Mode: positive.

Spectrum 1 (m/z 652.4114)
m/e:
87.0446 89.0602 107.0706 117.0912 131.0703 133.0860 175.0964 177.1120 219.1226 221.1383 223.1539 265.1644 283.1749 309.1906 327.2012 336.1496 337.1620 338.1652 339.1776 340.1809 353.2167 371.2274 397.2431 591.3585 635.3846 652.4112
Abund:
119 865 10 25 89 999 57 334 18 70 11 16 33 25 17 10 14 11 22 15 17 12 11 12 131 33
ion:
[C4H7O2+] [C4H9O2+] - [C6H13O2+] [C6H11O3+] [C6H13O3+] [C8H15O4+] [C8H17O4+] - [C10H21O5+] - - - - - - - - - - [C16H33O8+] - - - - [C28H62NO15+ (precursor)]
Best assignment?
Formula C28H58O15, ion [M+NH4]+. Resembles HO-PEG14-OH (OCCOCCOCCOCCOCCOCCOCCOCCOCCOCCOCCOCCOCCOCCO) but not peak for peak; possibly an isomer. It comes off at 5.9 min.

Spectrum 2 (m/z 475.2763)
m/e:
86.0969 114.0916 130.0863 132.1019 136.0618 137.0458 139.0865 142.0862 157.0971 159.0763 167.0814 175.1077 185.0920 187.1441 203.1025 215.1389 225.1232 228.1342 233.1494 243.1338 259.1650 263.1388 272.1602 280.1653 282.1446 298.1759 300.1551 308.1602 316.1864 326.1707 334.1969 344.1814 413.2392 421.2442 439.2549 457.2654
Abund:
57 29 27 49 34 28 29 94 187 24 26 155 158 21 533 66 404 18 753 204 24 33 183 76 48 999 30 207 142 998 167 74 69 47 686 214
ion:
[C5H12N+] - - [C6H14NO2+] - - - [C7H12NO2+] [C7H13N2O2+] - - [C7H15N2O3+] [C8H13N2O3+] - [C8H15N2O4+] [C10H19N2O3+] [C11H17N2O3+] - [C10H21N2O4+] [C11H19N2O4+] - - [C12H22N3O4+] [C14H22N3O3+ (C7H17NO5 lost)] [C13H20N3O4+ (C8H19NO4 lost)] [C14H24N3O4+ (C7H15NO4 lost)] - - [C14H26N3O5+ (C7H13NO3 lost)] [C15H24N3O5+ (C6H15NO3 lost)] [C14H28N3O6+ (C7H11NO2 lost)] [C15H26N3O6+ (C6H13NO2 lost)] [C19H33N4O6+ (C2H6O2 lost)] [C21H33N4O5+ (3 H2O lost)] [C21H35N4O6+ (2 H2O lost)] [C21H37N4O7+ (H2O lost)]
Best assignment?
C21H39N4O8+; most likely C21H38N4O8 as [M+H]+. No structure assigned. Likely class: Carboxylic acids and derivatives. Confidence 0.98. It comes off at 6.0 min.

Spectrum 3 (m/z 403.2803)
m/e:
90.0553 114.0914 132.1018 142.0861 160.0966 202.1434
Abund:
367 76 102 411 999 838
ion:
[C3H8NO2+] [C6H12NO+] [C6H14NO2+] [C7H12NO2+] [C7H14NO3+] [C10H20NO3+]
Which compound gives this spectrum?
The ion is C20H39N2O6+. Likely class: Carboxylic acids and derivatives. Confidence 0.99. It comes off at 6.3 min.

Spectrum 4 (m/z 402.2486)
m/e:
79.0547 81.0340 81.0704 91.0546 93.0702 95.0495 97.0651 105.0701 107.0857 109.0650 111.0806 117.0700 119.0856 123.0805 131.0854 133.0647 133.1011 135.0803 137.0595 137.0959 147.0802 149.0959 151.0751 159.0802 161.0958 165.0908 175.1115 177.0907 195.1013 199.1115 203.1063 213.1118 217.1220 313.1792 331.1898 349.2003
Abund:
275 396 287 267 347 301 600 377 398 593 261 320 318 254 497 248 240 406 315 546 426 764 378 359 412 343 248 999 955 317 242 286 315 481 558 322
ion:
[C6H7+] [C5H5O+] [C6H9+] [C7H7+] [C7H9+] [C6H7O+] [C6H9O+] [C8H9+] [C8H11+] [C7H9O+] [C7H11O+] [C9H9+] [C9H11+] [C8H11O+] [C10H11+] [C9H9O+] [C10H13+] [C9H11O+] [C8H9O2+] [C9H13O+] [C10H11O+] [C10H13O+] [C9H11O2+] [C11H11O+] [C11H13O+] [C10H13O2+] [C12H15O+] [C11H13O2+] [C11H15O3+] [C14H15O+] [C13H15O2+ (C7H21NO5 lost)] [C11H17O4+ (C9H19NO3 lost)] [C14H17O2+ (C6H19NO5 lost)] [C20H25O3+ (H11NO4 lost)] [C20H27O4+ (H9NO3 lost)] [C20H29O5+ (2 H2O + NH3 lost)]
Which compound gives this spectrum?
C20H36NO7+; most likely C20H32O7 as [M+NH4]+. No structure assigned. Confidence 0.99. It comes off at 6.7 min.

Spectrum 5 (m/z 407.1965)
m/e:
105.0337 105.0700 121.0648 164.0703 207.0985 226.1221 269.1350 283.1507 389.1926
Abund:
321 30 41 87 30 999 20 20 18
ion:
[C7H5O+] - [C8H9O+] [C9H10NO2+] - [C15H16NO+ (C9H11NO3 lost)] - - -
Best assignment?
Best ion formula, uncertain: C24H27N2O4+. Confidence 0.68. It comes off at 7.6 min.
Chance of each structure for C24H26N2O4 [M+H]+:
  COc1ccc(C2=NN(CC(=O)c3ccccc3)C(=O)C3CCCCC23)cc1OC (13%)
  other (87%)

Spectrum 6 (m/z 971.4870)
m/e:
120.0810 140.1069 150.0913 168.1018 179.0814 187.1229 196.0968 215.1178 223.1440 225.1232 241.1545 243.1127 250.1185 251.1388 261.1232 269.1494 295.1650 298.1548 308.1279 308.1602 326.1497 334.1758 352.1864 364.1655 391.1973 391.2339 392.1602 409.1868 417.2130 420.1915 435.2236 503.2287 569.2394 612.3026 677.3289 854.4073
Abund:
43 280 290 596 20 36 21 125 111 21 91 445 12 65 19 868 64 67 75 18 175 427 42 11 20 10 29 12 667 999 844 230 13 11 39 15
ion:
[C8H10N+] [C8H14NO+] [C9H12NO+] [C9H14NO2+] - - - [C13H15N2O+] [C12H19N2O2+] - [C12H21N2O3+] [C14H15N2O2+] - [C13H19N2O3+] - [C13H21N2O4+] [C15H23N2O4+] [C17H20N3O2+] [C19H18NO3+] - [C18H20N3O3+] [C17H24N3O4+] [C17H26N3O5+] - - - - - - [C24H26N3O4+] - - - - - -
Best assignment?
C50H67N8O12+; most likely C50H66N8O12 as [M+H]+. No structure assigned. Likely class: Peptidomimetics. Confidence 0.91. It comes off at 10.0 min.

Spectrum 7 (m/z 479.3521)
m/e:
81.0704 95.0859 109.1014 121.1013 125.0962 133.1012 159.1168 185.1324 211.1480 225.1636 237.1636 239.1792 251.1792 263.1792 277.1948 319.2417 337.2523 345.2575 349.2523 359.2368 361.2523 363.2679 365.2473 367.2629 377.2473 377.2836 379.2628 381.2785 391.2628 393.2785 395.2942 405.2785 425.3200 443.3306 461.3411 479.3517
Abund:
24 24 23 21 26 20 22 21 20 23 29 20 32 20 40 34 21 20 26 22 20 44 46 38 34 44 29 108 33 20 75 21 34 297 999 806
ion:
- - - - - - - - - - - - - - - - - - - - - [C26H35O+ (C6H12O2 lost)] [C25H33O2+ (C7H14O lost)] - - [C27H37O+ (C5H10O2 lost)] - [C26H37O2+ (C6H10O lost)] - - [C27H39O2+ (C5H8O lost)] - - [C32H43O+ (2 H2O lost)] [C32H45O2+ (H2O lost)] [C32H47O3+ (precursor)]
Which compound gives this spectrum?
The ion is C32H47O3+. Confidence 0.96. It comes off at 12.3 min.

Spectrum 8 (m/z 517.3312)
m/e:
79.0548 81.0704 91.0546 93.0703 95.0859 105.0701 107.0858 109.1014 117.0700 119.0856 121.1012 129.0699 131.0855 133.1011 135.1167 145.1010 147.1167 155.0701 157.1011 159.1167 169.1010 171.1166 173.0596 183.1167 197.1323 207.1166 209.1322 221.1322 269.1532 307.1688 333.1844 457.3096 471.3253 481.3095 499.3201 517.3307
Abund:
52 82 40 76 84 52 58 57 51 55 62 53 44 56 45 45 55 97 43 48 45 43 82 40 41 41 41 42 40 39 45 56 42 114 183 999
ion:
[C6H7+] [C6H9+] [C7H7+] [C7H9+] [C7H11+] [C8H9+] [C8H11+] [C8H13+] [C9H9+] [C9H11+] [C9H13+] [C10H9+] [C10H11+] [C10H13+] [C10H15+] [C11H13+] [C11H15+] [C8H11O3+] [C12H13+] [C12H15+] [C13H13+] [C13H15+] [C11H9O2+] [C14H15+] [C15H17+] [C16H15+] [C16H17+] [C17H17+] [C18H21O2+] [C21H23O2+] [C23H25O2+ (C11H20O2 lost)] [C32H41O2+ (C2H4O2 lost)] [C33H43O2+ (CH2O2 lost)] [C34H41O2+ (2 H2O lost)] [C34H43O3+ (H2O lost)] [C34H45O4+ (precursor)]
Annotation?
Best ion formula, uncertain: C34H45O4+. Confidence 0.60. It comes off at 12.5 min.

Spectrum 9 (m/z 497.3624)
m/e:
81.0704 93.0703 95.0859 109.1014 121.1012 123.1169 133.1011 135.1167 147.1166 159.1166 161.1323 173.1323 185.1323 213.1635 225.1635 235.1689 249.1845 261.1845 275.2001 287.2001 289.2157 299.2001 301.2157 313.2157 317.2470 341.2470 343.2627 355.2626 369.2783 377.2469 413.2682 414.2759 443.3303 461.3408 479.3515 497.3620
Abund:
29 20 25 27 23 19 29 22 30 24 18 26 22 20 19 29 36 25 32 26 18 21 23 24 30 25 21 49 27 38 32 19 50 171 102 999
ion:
[C6H9+] [C7H9+] [C7H11+] [C8H13+] [C9H13+] [C9H15+] [C10H13+] [C10H15+] [C11H15+] [C12H15+] [C12H17+] [C13H17+] [C14H17+] [C16H21+] [C17H21+] [C15H23O2+] [C16H25O2+] [C17H25O2+] [C18H27O2+] [C19H27O2+] [C19H29O2+] [C20H27O2+ (C12H22O2 lost)] [C20H29O2+ (C12H20O2 lost)] [C21H29O2+ (C11H20O2 lost)] [C21H33O2+ (C11H16O2 lost)] [C23H33O2+ (C9H16O2 lost)] [C23H35O2+ (C9H14O2 lost)] [C24H35O2+ (C8H14O2 lost)] [C25H37O2+ (C7H12O2 lost)] - [C26H37O4+ (C6H12 lost)] [C26H38O4+•] [C32H43O+ (3 H2O lost)] [C32H45O2+ (2 H2O lost)] [C32H47O3+ (H2O lost)] [C32H49O4+ (precursor)]
Best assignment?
The ion is C32H49O4+. Confidence 0.99. It comes off at 12.6 min.

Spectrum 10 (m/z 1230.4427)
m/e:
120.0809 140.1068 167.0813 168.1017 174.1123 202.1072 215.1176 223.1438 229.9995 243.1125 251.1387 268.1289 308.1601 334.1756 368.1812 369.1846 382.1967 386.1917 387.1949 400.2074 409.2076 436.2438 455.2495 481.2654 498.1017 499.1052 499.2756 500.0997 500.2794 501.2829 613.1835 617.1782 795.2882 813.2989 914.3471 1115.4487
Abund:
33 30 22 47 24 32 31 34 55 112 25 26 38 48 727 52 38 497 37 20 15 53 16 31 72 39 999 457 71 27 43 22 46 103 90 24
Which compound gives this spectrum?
No confident match or formula. It comes off at 12.8 min.

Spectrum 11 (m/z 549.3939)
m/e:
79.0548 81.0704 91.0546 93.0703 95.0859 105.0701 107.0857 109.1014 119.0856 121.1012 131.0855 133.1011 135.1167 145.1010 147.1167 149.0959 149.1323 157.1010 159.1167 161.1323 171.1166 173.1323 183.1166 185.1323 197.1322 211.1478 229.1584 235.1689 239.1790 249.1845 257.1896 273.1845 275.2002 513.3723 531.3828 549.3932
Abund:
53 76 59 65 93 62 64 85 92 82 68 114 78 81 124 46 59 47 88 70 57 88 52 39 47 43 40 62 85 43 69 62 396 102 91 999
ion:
[C6H7+] [C6H9+] [C7H7+] [C7H9+] [C7H11+] [C8H9+] [C8H11+] [C8H13+] [C9H11+] [C9H13+] [C10H11+] [C10H13+] [C10H15+] [C11H13+] [C11H15+] [C10H13O+] [C11H17+] [C12H13+] [C12H15+] [C12H17+] [C13H15+] [C13H17+] [C14H15+] [C14H17+] [C15H17+] [C16H19+] [C16H21O+] [C15H23O2+] [C18H23+] [C16H25O2+] [C18H25O+] [C18H25O2+] [C18H27O2+] [C36H49O2+ (2 H2O lost)] [C36H51O3+ (H2O lost)] [C36H53O4+ (precursor)]
Best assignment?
Best ion formula, uncertain: C36H53O4+. Confidence 0.87. It comes off at 13.6 min.

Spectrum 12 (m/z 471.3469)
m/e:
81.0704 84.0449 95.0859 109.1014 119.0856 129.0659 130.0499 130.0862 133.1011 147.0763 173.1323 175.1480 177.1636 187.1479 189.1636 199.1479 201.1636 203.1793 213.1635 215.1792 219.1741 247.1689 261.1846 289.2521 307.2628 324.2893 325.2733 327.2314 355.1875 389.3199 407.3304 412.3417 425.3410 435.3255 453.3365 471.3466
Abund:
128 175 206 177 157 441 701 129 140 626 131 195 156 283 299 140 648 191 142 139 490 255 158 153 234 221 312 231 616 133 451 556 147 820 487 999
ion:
[C6H9+] - [C7H11+] [C8H13+] [C9H11+] - - - [C10H13+] - [C13H17+] [C13H19+] [C13H21+] [C14H19+] [C14H21+] [C15H19+] [C15H21+] [C15H23+] [C16H21+] [C16H23+] [C15H23O+] [C16H23O2+] [C17H25O2+] [C20H33O+ (C10H14O3 lost)] [C20H35O2+ (C10H12O2 lost)] - [C20H37O3+ (C10H10O lost)] [C22H31O2+ (C8H16O2 lost)] - [C29H41+ (CH6O4 lost)] [C29H43O+ (CH2O2 + H2O lost)] - [C29H45O2+ (CH2O2 lost)] [C30H43O2+ (2 H2O lost)] [C30H45O3+ (H2O lost)] [C30H47O4+ (precursor)]
Identity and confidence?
The ion is C30H47O4+. Confidence 1.00. It comes off at 13.7 min.

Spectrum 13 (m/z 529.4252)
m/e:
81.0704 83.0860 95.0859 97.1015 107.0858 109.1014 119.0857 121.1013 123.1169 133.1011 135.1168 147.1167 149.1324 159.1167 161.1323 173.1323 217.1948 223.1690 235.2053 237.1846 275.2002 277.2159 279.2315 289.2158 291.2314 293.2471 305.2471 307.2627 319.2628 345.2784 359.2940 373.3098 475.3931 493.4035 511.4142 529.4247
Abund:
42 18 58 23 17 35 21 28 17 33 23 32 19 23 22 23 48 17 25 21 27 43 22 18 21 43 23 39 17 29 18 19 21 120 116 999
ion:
[C6H9+] [C6H11+] [C7H11+] [C7H13+] [C8H11+] [C8H13+] [C9H11+] [C9H13+] [C9H15+] [C10H13+] [C10H15+] [C11H15+] [C11H17+] [C12H15+] [C12H17+] [C13H17+] [C16H25+] [C14H23O2+] [C16H27O+] [C15H25O2+] [C18H27O2+] [C18H29O2+] [C18H31O2+] [C19H29O2+] [C19H31O2+] [C19H33O2+] [C20H33O2+] [C20H35O2+] [C21H35O2+] [C23H37O2+ (C11H20O2 lost)] [C24H39O2+ (C10H18O2 lost)] [C25H41O2+ (C9H16O2 lost)] [C34H51O+ (3 H2O lost)] [C34H53O2+ (2 H2O lost)] [C34H55O3+ (H2O lost)] [C34H57O4+ (precursor)]
Best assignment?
The ion is C34H57O4+. Confidence 0.93. It comes off at 13.7 min.

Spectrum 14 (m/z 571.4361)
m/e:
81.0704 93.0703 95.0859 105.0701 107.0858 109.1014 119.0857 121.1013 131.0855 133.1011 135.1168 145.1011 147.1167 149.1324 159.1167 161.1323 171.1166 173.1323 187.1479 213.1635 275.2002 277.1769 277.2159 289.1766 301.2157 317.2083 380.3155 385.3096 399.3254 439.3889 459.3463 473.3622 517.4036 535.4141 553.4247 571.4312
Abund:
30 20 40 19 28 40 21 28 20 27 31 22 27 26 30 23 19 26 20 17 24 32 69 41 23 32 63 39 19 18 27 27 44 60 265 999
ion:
[C6H9+] [C7H9+] [C7H11+] [C8H9+] [C8H11+] [C8H13+] [C9H11+] [C9H13+] [C10H11+] [C10H13+] [C10H15+] [C11H13+] [C11H15+] [C11H17+] [C12H15+] [C12H17+] [C13H15+] [C13H17+] [C14H19+] [C16H21+] [C18H27O2+] - [C18H29O2+] - [C20H29O2+] - - [C26H41O2+ (C10H18O3 lost)] [C27H43O2+ (C9H16O3 lost)] - [C29H47O4+ (C7H12O lost)] [C30H49O4+ (C6H10O lost)] [C36H53O2+ (3 H2O lost)] [C36H55O3+ (2 H2O lost)] [C36H57O4+ (H2O lost)] [C36H59O5+ (precursor)]
Which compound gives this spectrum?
Best ion formula, uncertain: C36H59O5+. Confidence 0.86. It comes off at 13.9 min.

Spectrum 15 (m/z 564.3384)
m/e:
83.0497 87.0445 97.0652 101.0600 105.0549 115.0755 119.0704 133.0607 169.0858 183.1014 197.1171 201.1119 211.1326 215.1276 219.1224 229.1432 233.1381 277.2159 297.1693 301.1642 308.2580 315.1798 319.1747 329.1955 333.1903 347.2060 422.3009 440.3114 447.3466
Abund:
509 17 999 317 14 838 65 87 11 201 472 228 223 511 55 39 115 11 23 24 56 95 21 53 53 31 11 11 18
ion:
[C5H7O+] - [C6H9O+] [C5H9O2+] - [C6H11O2+] [C5H11O3+] - - [C10H15O3+] [C11H17O3+] [C10H17O4+] [C12H19O3+] [C11H19O4+] [C10H19O5+] - [C11H21O5+] - - - [C19H34NO2+] [C16H27O6+] - [C17H29O6+] [C16H29O7+] - - - -
What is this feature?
C27H50NO11+; most likely C27H46O11 as [M+NH4]+. No structure assigned. Likely class: Carboxylic acids and derivatives. Confidence 0.94. It comes off at 13.9 min.

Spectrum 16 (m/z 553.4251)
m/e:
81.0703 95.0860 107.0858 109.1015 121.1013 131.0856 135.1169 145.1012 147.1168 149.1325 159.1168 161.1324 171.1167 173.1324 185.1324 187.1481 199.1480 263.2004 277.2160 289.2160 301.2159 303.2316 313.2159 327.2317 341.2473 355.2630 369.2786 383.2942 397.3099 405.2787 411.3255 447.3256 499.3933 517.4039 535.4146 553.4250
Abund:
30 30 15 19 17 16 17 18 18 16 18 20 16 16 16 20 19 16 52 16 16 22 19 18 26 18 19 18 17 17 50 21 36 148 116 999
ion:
[C6H9+] [C7H11+] [C8H11+] [C8H13+] [C9H13+] [C10H11+] [C10H15+] [C11H13+] [C11H15+] [C11H17+] [C12H15+] [C12H17+] [C13H15+] [C13H17+] [C14H17+] [C14H19+] [C15H19+] [C17H27O2+] [C18H29O2+] [C19H29O2+] [C20H29O2+] [C20H31O2+] [C21H29O2+] [C22H31O2+] [C23H33O2+] [C24H35O2+ (C12H22O2 lost)] [C25H37O2+ (C11H20O2 lost)] [C26H39O2+ (C10H18O2 lost)] [C27H41O2+ (C9H16O2 lost)] - [C28H43O2+ (C8H14O2 lost)] - [C36H51O+ (3 H2O lost)] [C36H53O2+ (2 H2O lost)] [C36H55O3+ (H2O lost)] [C36H57O4+ (precursor)]
Identity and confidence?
The ion is C36H57O4+. Confidence 0.99. It comes off at 14.0 min.

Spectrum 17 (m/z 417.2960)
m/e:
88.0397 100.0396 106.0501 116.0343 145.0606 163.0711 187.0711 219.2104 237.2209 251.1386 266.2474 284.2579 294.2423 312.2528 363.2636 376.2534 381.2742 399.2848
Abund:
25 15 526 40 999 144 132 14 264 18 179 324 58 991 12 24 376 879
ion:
- - [C3H8NO3+] - [C5H9N2O3+] [C5H11N2O4+] [C7H11N2O4+] - [C16H29O+ (C5H12N2O5 lost)] - [C17H32NO+ (C4H9NO5 lost)] [C17H34NO2+ (C4H7NO4 lost)] [C18H32NO2+ (C3H9NO4 lost)] [C18H34NO3+ (C3H7NO3 lost)] - - [C21H37N2O4+ (2 H2O lost)] [C21H39N2O5+ (H2O lost)]
Annotation?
C21H41N2O6+; most likely C21H40N2O6 as [M+H]+. No structure assigned. Likely class: Carboxylic acids and derivatives. Confidence 0.96. It comes off at 14.1 min.
Chance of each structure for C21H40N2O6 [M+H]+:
  CCCCCCCCCCCCCC(O)CC(=O)NCC(=O)NC(CO)C(=O)O (in silico) (15%)
  CC(C)CCCCCCCCCCC(O)CC(=O)NCC(=O)NC(CO)C(=O)O (in silico) (6%)
  other (79%)

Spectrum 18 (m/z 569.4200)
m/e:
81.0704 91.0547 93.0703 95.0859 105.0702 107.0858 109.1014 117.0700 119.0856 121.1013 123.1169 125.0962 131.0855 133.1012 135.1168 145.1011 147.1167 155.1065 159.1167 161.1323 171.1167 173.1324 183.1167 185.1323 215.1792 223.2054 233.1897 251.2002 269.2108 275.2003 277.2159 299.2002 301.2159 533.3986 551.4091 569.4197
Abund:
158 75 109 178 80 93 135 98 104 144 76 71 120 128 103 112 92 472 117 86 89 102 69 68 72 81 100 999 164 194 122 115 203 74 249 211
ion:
[C6H9+] [C7H7+] [C7H9+] [C7H11+] [C8H9+] [C8H11+] [C8H13+] [C9H9+] [C9H11+] [C9H13+] [C9H15+] [C8H13O+] [C10H11+] [C10H13+] [C10H15+] [C11H13+] [C11H15+] [C9H15O2+] [C12H15+] [C12H17+] [C13H15+] [C13H17+] [C14H15+] [C14H17+] [C16H23+] [C15H27O+] [C16H25O+] [C16H27O2+] [C16H29O3+] [C18H27O2+] [C18H29O2+] [C20H27O2+] [C20H29O2+] [C36H53O3+ (2 H2O lost)] [C36H55O4+ (H2O lost)] [C36H57O5+ (precursor)]
What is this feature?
Best ion formula, uncertain: C36H57O5+. Confidence 0.56. It comes off at 14.1 min.

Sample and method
Source: Cyanobacteria
Acquired on: Q Exactive
Preparation in this study: Crude extract, SPE fractions and purified compound analysed by UHR-MS/MS on a Q Exactive at 140k resolution.
Sample metadata: method: Q Exactive, 140k resolution
Data set: MS/MS screening of Rivulariapeptolide Extracts
Repository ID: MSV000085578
